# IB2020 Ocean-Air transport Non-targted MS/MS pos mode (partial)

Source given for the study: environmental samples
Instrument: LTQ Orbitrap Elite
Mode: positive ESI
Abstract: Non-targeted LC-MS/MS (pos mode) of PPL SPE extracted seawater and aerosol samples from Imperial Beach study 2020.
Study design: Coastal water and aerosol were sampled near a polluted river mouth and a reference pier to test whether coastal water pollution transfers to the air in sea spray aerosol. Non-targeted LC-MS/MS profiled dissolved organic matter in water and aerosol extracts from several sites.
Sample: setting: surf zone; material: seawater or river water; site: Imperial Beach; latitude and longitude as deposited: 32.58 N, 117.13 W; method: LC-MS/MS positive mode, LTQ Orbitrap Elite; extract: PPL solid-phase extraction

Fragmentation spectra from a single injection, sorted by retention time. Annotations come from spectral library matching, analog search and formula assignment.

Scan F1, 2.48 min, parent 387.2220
mz=57.0331 i=96 assignment=C3H5O+
mz=75.0436 i=65 assignment=C3H7O2+
mz=87.0436 i=66 assignment=C4H7O2+
mz=89.0592 i=762 assignment=C4H9O2+
mz=99.0436 i=130 assignment=C5H7O2+
mz=101.0592 i=1000 assignment=C5H9O2+
mz=107.0698 i=198 assignment=C4H11O3+
mz=119.0698 i=287 assignment=C5H11O3+
mz=131.0697 i=56 assignment=C6H11O3+
mz=133.0854 i=471 assignment=C6H13O3+
mz=145.0854 i=469 assignment=C7H13O3+
mz=151.0958 i=109 assignment=C6H15O4+
mz=163.0960 i=385 assignment=C7H15O4+
mz=175.0961 i=77 assignment=C8H15O4+
mz=181.1064 i=99 assignment=C7H17O5+
mz=195.1217 i=66 assignment=C8H19O5+
mz=207.1221 i=128 assignment=C9H19O5+
mz=225.1328 i=111 assignment=C9H21O6+
Assignment: Ion C16H35O10+, likely [M+H]+ of C16H34O10; structure open.
Chance of each structure for C16H34O10 [M+H]+: 11% OCCOCCOCC(O)COCCOCC(O)COCCOCCO (in silico) | 5% OCCOCC(COCCOCC(COCCO)OCCO)OCCO | 84% something else

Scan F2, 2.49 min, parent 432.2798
mz=89.0592 i=746 assignment=C4H9O2+
mz=99.0438 i=182 assignment=C5H7O2+
mz=101.0591 i=1000 assignment=C5H9O2+
mz=107.0696 i=215 assignment=C4H11O3+
mz=119.0700 i=343 assignment=C5H11O3+
mz=133.0853 i=901 assignment=C6H13O3+
mz=145.0853 i=665 assignment=C7H13O3+
mz=151.0962 i=197 assignment=C6H15O4+
mz=163.0955 i=583 assignment=C7H15O4+
mz=175.0958 i=179 assignment=C8H15O4+
mz=181.1057 i=191 assignment=C7H17O5+
mz=195.1219 i=117 assignment=C8H19O5+
mz=207.1221 i=177 assignment=C9H19O5+
mz=225.1321 i=230 assignment=C9H21O6+
mz=237.1319 i=160 assignment=C10H21O6+
mz=256.0149 i=165
mz=387.2214 i=448 assignment=C16H35O10+
mz=414.1641 i=381
Assignment: Ion C18H42NO10+, likely [M+NH4]+ of C18H38O10; structure open.
Chance of each structure for C18H38O10 [M+NH4]+: 30% Nonaethylene glycol, OCCOCCOCCOCCOCCOCCOCCOCCOCCO | 70% something else

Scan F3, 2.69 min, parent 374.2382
mz=89.0592 i=981 assignment=C4H9O2+
mz=101.0591 i=670 assignment=C5H9O2+
mz=107.0702 i=147 assignment=C4H11O3+
mz=133.0853 i=1000 assignment=C6H13O3+
mz=145.0855 i=686 assignment=C7H13O3+
mz=151.0961 i=263 assignment=C6H15O4+
mz=162.1021 i=185
mz=163.0962 i=170 assignment=C7H15O4+
mz=177.1123 i=136 assignment=C8H17O4+
mz=195.1219 i=194 assignment=C8H19O5+
mz=207.1230 i=223
mz=239.1480 i=176 assignment=C10H23O6+
mz=328.1257 i=252
mz=346.1340 i=159
mz=356.1173 i=298
mz=356.1619 i=409
mz=357.1095 i=161
mz=357.2114 i=370
Assignment: Ion C15H36NO9+, likely [M+NH4]+ of C15H32O9; structure open. Class: Glycerolipids.
Chance of each structure for C15H32O9 [M+NH4]+: 15% 1,3-bis[2-[2-(2-hydroxyethoxy)ethoxy]ethoxy]propan-2-ol, OCCOCCOCCOCC(O)COCCOCCOCCO | 9% OCCOCCOCCOCCOCC(O)COCCOCCO (in silico) | 4% OCCOCCOCCOCCOCCOCCOCC(O)CO | 72% something else

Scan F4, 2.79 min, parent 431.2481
mz=57.0331 i=94 assignment=C3H5O+
mz=75.0437 i=66 assignment=C3H7O2+
mz=87.0436 i=87 assignment=C4H7O2+
mz=89.0592 i=993 assignment=C4H9O2+
mz=99.0435 i=156 assignment=C5H7O2+
mz=101.0592 i=832 assignment=C5H9O2+
mz=107.0697 i=184 assignment=C4H11O3+
mz=119.0698 i=196 assignment=C5H11O3+
mz=133.0854 i=1000 assignment=C6H13O3+
mz=145.0854 i=538 assignment=C7H13O3+
mz=151.0960 i=129 assignment=C6H15O4+
mz=163.0959 i=276 assignment=C7H15O4+
mz=175.0963 i=46 assignment=C8H15O4+
mz=177.1114 i=63 assignment=C8H17O4+
mz=195.1218 i=59 assignment=C8H19O5+
mz=207.1219 i=168 assignment=C9H19O5+
mz=225.1327 i=92 assignment=C9H21O6+
mz=413.1277 i=52
Assignment: Ion C18H39O11+, likely [M+H]+ of C18H38O11; structure open.

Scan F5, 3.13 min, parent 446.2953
mz=87.0434 i=71 assignment=C4H7O2+
mz=89.0592 i=500 assignment=C4H9O2+
mz=101.0592 i=144 assignment=C5H9O2+
mz=133.0854 i=1000 assignment=C6H13O3+
mz=145.0845 i=69 assignment=C7H13O3+
mz=151.0965 i=59 assignment=C6H15O4+
mz=177.1116 i=237 assignment=C8H17O4+
mz=189.1112 i=62 assignment=C9H17O4+
mz=195.1221 i=133 assignment=C8H19O5+
mz=251.1482 i=46
mz=386.1283 i=65
mz=400.1410 i=56
mz=401.2377 i=133
mz=410.1273 i=46
mz=414.1653 i=82
mz=418.1546 i=56
mz=428.1281 i=120
mz=428.1830 i=185
Assignment: Ion C19H44NO10+, likely [M+NH4]+ of C19H40O10; structure open.

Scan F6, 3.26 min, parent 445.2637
mz=87.0437 i=67 assignment=C4H7O2+
mz=89.0591 i=848 assignment=C4H9O2+
mz=101.0592 i=181 assignment=C5H9O2+
mz=107.0698 i=80 assignment=C4H11O3+
mz=131.0701 i=32
mz=133.0853 i=1000 assignment=C6H13O3+
mz=145.0855 i=159 assignment=C7H13O3+
mz=151.0965 i=59 assignment=C6H15O4+
mz=177.1116 i=128 assignment=C8H17O4+
mz=195.1222 i=50 assignment=C8H19O5+
mz=239.1490 i=39
mz=427.1456 i=53
Assignment: Ion C19H41O11+, likely [M+H]+ of C19H40O11; structure open.

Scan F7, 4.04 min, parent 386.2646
mz=114.0907 i=843 assignment=C6H12NO+
mz=131.1171 i=62 assignment=C6H15N2O+
mz=223.1435 i=63 assignment=C12H19N2O2+
mz=226.1903 i=66 assignment=C12H24N3O+
mz=227.1744 i=1000 assignment=C12H23N2O2+
mz=228.1594 i=57
mz=244.2008 i=126 assignment=C12H26N3O2+
mz=256.1525 i=33
mz=354.2369 i=150 assignment=C18H32N3O4+
mz=386.2643 i=100 assignment=C19H36N3O5+ precursor
Assignment: Ion C19H36N3O5+, likely [M+H]+ of C19H35N3O5; structure open.

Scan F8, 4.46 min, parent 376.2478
mz=164.1064 i=111 assignment=C10H14NO+
mz=182.1169 i=68 assignment=C10H16NO2+
mz=316.1195 i=6
mz=316.1610 i=8
mz=330.1351 i=6
mz=330.1708 i=6
mz=344.1140 i=10
mz=344.1539 i=7
mz=358.1293 i=11
mz=358.1662 i=16
mz=358.2003 i=6
mz=358.2349 i=17 assignment=C22H32NO3+
mz=376.2469 i=1000 assignment=C22H34NO4+ precursor
Assignment: Composition C22H34NO4+; not identified further.

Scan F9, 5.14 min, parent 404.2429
mz=304.2259 i=123 assignment=C19H30NO2+
mz=344.2209 i=515 assignment=C21H30NO3+
mz=372.2493 i=39
mz=404.2394 i=1000 assignment=C23H34NO5+ precursor
Assignment: Composition C23H34NO5+; not identified further.

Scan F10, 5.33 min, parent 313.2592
mz=152.1426 i=20 assignment=C10H18N+
mz=153.1264 i=10 assignment=C10H17O+
mz=170.1531 i=32 assignment=C10H20NO+
mz=195.1485 i=9 assignment=C11H19N2O+
mz=198.1591 i=21 assignment=C10H20N3O+
mz=212.1747 i=134 assignment=C11H22N3O+
mz=236.1997 i=10 assignment=C15H26NO+
mz=253.1226 i=10
mz=253.2262 i=63 assignment=C15H29N2O+
mz=254.2102 i=79 assignment=C15H28NO2+
mz=267.1380 i=9
mz=278.2210 i=18 assignment=C16H28N3O+
mz=279.2047 i=19
mz=285.1080 i=7
mz=295.2475 i=13 assignment=C16H31N4O+
mz=296.2317 i=147 assignment=C16H30N3O2+
mz=297.2349 i=7
mz=313.2581 i=1000 assignment=C16H33N4O2+ precursor
Assignment: Ion C16H33N4O2+, likely [M+H]+ of C16H32N4O2; structure open.

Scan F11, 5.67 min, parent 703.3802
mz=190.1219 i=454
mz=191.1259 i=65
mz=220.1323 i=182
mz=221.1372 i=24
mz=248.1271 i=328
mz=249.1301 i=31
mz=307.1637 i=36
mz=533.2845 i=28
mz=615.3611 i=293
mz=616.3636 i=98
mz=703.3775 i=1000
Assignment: Unknown.

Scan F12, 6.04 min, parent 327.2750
mz=89.0591 i=14
mz=133.0856 i=11
mz=152.1429 i=23 assignment=C10H18N+
mz=153.1272 i=9 assignment=C10H17O+
mz=170.1533 i=37 assignment=C10H20NO+
mz=194.1644 i=14 assignment=C11H20N3+
mz=195.1486 i=14 assignment=C11H19N2O+
mz=212.1751 i=152 assignment=C11H22N3O+
mz=250.2155 i=12 assignment=C16H28NO+
mz=267.1396 i=11
mz=267.2422 i=78 assignment=C16H31N2O+
mz=268.2261 i=105 assignment=C16H30NO2+
mz=281.1542 i=7
mz=292.2376 i=26 assignment=C17H30N3O+
mz=293.2211 i=23
mz=309.2648 i=12
mz=310.2479 i=163 assignment=C17H32N3O2+
mz=327.2743 i=1000 assignment=C17H35N4O2+ precursor
Assignment: Ion C17H35N4O2+, likely [M+H]+ of C17H34N4O2; structure open.

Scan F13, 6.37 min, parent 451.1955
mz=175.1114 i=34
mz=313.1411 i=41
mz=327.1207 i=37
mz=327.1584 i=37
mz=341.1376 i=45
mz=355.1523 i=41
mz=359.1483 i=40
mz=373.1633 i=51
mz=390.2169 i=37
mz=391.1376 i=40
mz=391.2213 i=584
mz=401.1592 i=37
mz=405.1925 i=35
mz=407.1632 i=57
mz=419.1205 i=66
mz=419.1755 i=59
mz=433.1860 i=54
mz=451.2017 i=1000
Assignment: No annotation.

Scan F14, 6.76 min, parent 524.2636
mz=394.2363 i=56 assignment=C25H32NO3+
mz=395.2398 i=14
mz=420.2521 i=156 assignment=C27H34NO3+
mz=421.2552 i=42
mz=422.2579 i=6
mz=436.2468 i=188 assignment=C27H34NO4+
mz=437.2501 i=52
mz=464.2415 i=58 assignment=C28H34NO5+
mz=465.2449 i=16
mz=524.2625 i=1000 assignment=C30H38NO7+ precursor
Assignment: Ion formula probably C30H38NO7+.

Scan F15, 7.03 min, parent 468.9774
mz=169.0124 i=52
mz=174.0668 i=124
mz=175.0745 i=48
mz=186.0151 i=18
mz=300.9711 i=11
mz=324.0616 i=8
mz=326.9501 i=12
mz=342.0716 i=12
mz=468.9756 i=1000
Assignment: No confident match or formula.

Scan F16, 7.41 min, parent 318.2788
mz=91.0537 i=72 assignment=C7H7+
mz=127.1110 i=26
mz=136.1115 i=26
mz=161.0722 i=106
mz=183.1737 i=708 assignment=C12H23O+
mz=226.2157 i=102 assignment=C14H28NO+
mz=318.2773 i=1000 assignment=C21H36NO+ precursor
Assignment: Composition C21H36NO+; not identified further.

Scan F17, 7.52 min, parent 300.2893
mz=115.0747 i=115 assignment=C6H11O2+
mz=186.2200 i=6 assignment=C12H28N+
mz=268.0989 i=6
mz=272.1686 i=5
mz=282.1521 i=6
mz=287.9972 i=5
mz=300.2886 i=1000 assignment=C18H38NO2+ precursor
Assignment: Composition C18H38NO2+; not identified further.

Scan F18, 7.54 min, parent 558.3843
mz=89.0591 i=500 assignment=C4H9O2+
mz=97.0641 i=44 assignment=C6H9O+
mz=111.0864 i=33
mz=111.1167 i=70 assignment=C8H15+
mz=121.1004 i=182 assignment=C9H13+
mz=121.9204 i=35
mz=133.0852 i=452 assignment=C6H13O3+
mz=139.1110 i=1000 assignment=C9H15O+
mz=171.1373 i=286 assignment=C10H19O2+
mz=177.1110 i=156 assignment=C8H17O4+
mz=183.1369 i=445 assignment=C11H19O2+
mz=201.1482 i=60 assignment=C11H21O3+
mz=215.1281 i=33
mz=226.8700 i=34
mz=245.1742 i=58 assignment=C13H25O4+
mz=289.2008 i=52
mz=454.9399 i=35
mz=476.3670 i=189
Assignment: Ion C26H56NO11+, likely [M+NH4]+ of C26H52O11; structure open.
Chance of each structure for C26H52O11 [M+NH4]+: 14% COC(=O)CCCCCCCCOCCOCCOCCOCCOCCOCCOCCOCCO (in silico) | 86% something else

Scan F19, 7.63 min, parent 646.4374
mz=81.0696 i=60 assignment=C6H9+
mz=87.0439 i=71 assignment=C4H7O2+
mz=89.0592 i=573 assignment=C4H9O2+
mz=97.0647 i=62 assignment=C6H9O+
mz=97.1009 i=51 assignment=C7H13+
mz=107.0698 i=44 assignment=C4H11O3+
mz=111.1165 i=51 assignment=C8H15+
mz=117.0906 i=53 assignment=C6H13O2+
mz=121.1006 i=210 assignment=C9H13+
mz=130.0862 i=43
mz=131.0704 i=46 assignment=C6H11O3+
mz=133.0854 i=566 assignment=C6H13O3+
mz=139.1111 i=1000 assignment=C9H15O+
mz=171.1374 i=213 assignment=C10H19O2+
mz=177.1115 i=144 assignment=C8H17O4+
mz=183.1372 i=406 assignment=C11H19O2+
mz=201.1489 i=44
mz=215.1646 i=46
Assignment: Ion C30H64NO13+, likely [M+NH4]+ of C30H60O13; structure open.

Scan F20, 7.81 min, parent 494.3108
mz=116.0701 i=194 assignment=C5H10NO2+
mz=142.0861 i=30
mz=156.1014 i=77 assignment=C8H14NO2+
mz=248.1637 i=115 assignment=C15H22NO2+
mz=347.2203 i=31
mz=438.2000 i=35
mz=444.2736 i=45 assignment=C26H38NO5+
mz=462.2822 i=35
mz=476.2990 i=1000 assignment=C27H42NO6+
mz=494.3090 i=774 assignment=C27H44NO7+ precursor
Assignment: Composition C27H44NO7+; not identified further.

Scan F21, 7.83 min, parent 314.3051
mz=129.0908 i=8 assignment=C7H13O2+
mz=158.1899 i=19 assignment=C10H24N+
mz=295.7026 i=6
mz=314.3033 i=1000 assignment=C19H40NO2+ precursor
Assignment: Composition C19H40NO2+; not identified further.

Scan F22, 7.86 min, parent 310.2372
mz=99.0799 i=10 assignment=C6H11O+
mz=123.0799 i=10 assignment=C8H11O+
mz=135.1164 i=8
mz=140.1064 i=84 assignment=C8H14NO+
mz=141.0903 i=15 assignment=C8H13O2+
mz=153.1268 i=8
mz=158.1169 i=237 assignment=C8H16NO2+
mz=159.1012 i=8
mz=159.1202 i=10
mz=310.2364 i=1000 assignment=C18H32NO3+ precursor
Assignment: Composition C18H32NO3+; not identified further.

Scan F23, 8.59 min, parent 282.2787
mz=81.0695 i=8 assignment=C6H9+
mz=83.0849 i=9 assignment=C6H11+
mz=93.0691 i=8 assignment=C7H9+
mz=95.0846 i=12 assignment=C7H11+
mz=97.1006 i=8 assignment=C7H13+
mz=107.0849 i=13 assignment=C8H11+
mz=109.1007 i=8 assignment=C8H13+
mz=135.1158 i=7 assignment=C10H15+
mz=205.1212 i=10
mz=222.1491 i=15
mz=242.0350 i=7
mz=252.2679 i=91 assignment=C17H34N+
mz=254.1223 i=9
mz=262.0402 i=11
mz=264.2681 i=70 assignment=C18H34N+
mz=266.0342 i=13
mz=279.0219 i=8
mz=282.2780 i=1000 assignment=C18H36NO+ precursor
Assignment: Composition C18H36NO+; not identified further.

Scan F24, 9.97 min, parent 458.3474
mz=69.0702 i=144 assignment=C5H9+
mz=71.0857 i=183 assignment=C5H11+
mz=83.0850 i=199 assignment=C6H11+
mz=85.1014 i=125 assignment=C6H13+
mz=89.0593 i=408
mz=97.1007 i=245 assignment=C7H13+
mz=111.1169 i=138 assignment=C8H15+
mz=117.0541 i=1000 assignment=C5H9O3+
mz=118.0574 i=266
mz=121.0643 i=370 assignment=C8H9O+
mz=133.0854 i=469
mz=165.0905 i=506 assignment=C10H13O2+
mz=222.0389 i=388
mz=275.0902 i=151
mz=291.2318 i=153
mz=315.1783 i=323 assignment=C16H27O6+
mz=339.3253 i=128
mz=426.2263 i=243
Assignment: Ion C25H48NO6+, likely [M+NH4]+ of C25H44O6; structure open.
Chance of each structure for C25H44O6 [M+NH4]+: 21% CCCCCCC(C)(C)c1ccc(OCCOCCOCCOCCOCCO)cc1 | 12% CCCCCCCCCc1ccc(OCCOCCOCCOCCOCCO)cc1 | 67% something else

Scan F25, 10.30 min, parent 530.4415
mz=65.0018 i=42 assignment=C4HO+
mz=71.0849 i=46 assignment=C5H11+
mz=117.0539 i=541 assignment=C5H9O3+
mz=133.1284 i=40
mz=161.0800 i=62 assignment=C7H13O4+
mz=165.0905 i=65 assignment=C10H13O2+
mz=176.1817 i=43
mz=188.1275 i=42 assignment=C9H18NO3+
mz=220.0457 i=39
mz=236.1484 i=1000 assignment=C10H22NO5+
mz=247.2039 i=99 assignment=C17H27O+
mz=273.2884 i=39
mz=291.2307 i=137 assignment=C19H31O2+
mz=362.0596 i=46
mz=384.2742 i=45
mz=412.8972 i=40
mz=512.4284 i=236 assignment=C30H58NO5+
mz=530.4398 i=898 assignment=C30H60NO6+ precursor
Assignment: Ion formula probably C30H60NO6+.

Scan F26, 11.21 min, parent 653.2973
mz=87.0636 i=38
mz=153.0915 i=40
mz=205.0420 i=40
mz=297.2784 i=82
mz=311.2948 i=50
mz=319.0018 i=56
mz=403.0876 i=38
mz=417.0684 i=39
mz=465.2242 i=78 assignment=C28H33O6+
mz=480.2496 i=156
mz=503.2377 i=70
mz=535.2680 i=266
mz=561.2419 i=41
mz=566.2876 i=64 assignment=C36H40NO5+
mz=579.2573 i=1000 assignment=C34H35N4O5+
mz=594.2778 i=125
mz=621.2648 i=125
mz=653.2915 i=97 assignment=C37H41N4O7+ precursor
Assignment: Ion C37H41N4O7+, likely [M+H]+ of C37H40N4O7; structure open.
Chance of each structure for C37H40N4O7 [M+H]+: 30% C=Cc1c(C)c2cc3nc(c4c5nc(cc6[nH]c(cc1[nH]2)c(C)c6CC)C(C)=C5C(=O)OC4(OC)C(=O)OC)C(CCC(=O)OC)C3C | 24% C=Cc1c2[nH]c(c1C)C=C1N=C(C(=C(O)C(=O)OC)C3=NC(=CC4=NC(=C2)C(C)=C4CC)C(C)=C3C(=O)OC)C(CCC(=O)OC)C1C | 3% CCC1=C(C=O)c2cc3[nH]c(cc4nc(c5c6[nH]c(cc1n2)c(C)c6C(=O)C5(OC)C(=O)OC)C(CCC(=O)OC)C4C)c(C)c3CC (in silico) | 43% something else

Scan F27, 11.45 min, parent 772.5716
mz=86.0958 i=47
mz=104.1063 i=1000 assignment=C5H14NO+
mz=132.1012 i=362 assignment=C6H14NO2+
mz=178.1064 i=64 assignment=C7H16NO4+
mz=444.3307 i=31
mz=772.5646 i=256 assignment=C46H78NO8+ precursor
Assignment: Lipid DGCC 36:6 (C46H77NO8, [M+H]+), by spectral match.
